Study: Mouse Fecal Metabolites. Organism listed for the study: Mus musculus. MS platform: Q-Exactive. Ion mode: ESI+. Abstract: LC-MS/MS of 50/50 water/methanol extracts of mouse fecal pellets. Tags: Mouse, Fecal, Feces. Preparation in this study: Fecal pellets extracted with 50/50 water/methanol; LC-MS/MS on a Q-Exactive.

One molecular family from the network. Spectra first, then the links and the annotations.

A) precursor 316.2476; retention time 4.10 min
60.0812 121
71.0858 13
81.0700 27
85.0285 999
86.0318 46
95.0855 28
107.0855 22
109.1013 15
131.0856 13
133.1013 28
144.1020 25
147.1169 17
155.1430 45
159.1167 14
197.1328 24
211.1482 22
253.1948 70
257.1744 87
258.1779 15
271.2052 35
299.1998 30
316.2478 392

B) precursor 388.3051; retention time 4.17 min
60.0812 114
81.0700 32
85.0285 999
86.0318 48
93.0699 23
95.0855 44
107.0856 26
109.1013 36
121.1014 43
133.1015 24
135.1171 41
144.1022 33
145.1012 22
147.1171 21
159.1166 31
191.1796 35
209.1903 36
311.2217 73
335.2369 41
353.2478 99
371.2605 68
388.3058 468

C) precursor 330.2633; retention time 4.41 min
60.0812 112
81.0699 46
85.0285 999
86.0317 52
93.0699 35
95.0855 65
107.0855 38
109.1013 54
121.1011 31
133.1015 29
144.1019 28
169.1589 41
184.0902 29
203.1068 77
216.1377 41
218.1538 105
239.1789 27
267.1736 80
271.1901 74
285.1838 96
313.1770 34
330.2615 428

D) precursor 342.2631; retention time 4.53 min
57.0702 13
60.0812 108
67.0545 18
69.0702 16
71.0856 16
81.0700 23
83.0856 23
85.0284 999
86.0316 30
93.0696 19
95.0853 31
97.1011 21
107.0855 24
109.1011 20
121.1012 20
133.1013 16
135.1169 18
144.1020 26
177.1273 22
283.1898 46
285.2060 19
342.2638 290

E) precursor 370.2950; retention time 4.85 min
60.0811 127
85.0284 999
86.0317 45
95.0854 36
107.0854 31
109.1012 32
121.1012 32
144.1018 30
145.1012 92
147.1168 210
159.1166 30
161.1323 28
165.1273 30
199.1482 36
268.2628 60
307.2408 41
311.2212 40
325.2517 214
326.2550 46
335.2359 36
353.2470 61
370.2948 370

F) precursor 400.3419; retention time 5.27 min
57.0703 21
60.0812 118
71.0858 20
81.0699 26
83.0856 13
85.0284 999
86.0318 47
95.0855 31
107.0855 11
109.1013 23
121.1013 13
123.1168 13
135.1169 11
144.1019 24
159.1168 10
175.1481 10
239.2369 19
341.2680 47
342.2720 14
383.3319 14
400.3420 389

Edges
B = E +H2O (18.0101)
E = A +C4H6 (54.0474)
F = A +C6H12 (84.0943)
F = D +C4H10 (58.0788)
F = C +C5H10 (70.0786)

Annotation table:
E: Level 3: CAR 14:1 | C21H39NO4 | [M+H]+.
B: acylcarnitine; CAR 14:0;O; C21H41NO5; [M+H]+.
A: CAR 10:0, C17H33NO4, [M+H]+ (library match). Belongs to acylcarnitine.
F: Composition C23H46NO4+; not identified further. Likely class: Fatty Acyls.
D: acylcarnitine; CAR 12:1; C19H35NO4; [M+H]+.
C: Level 3: CAR 11:0 | C18H35NO4 | [M+H]+.
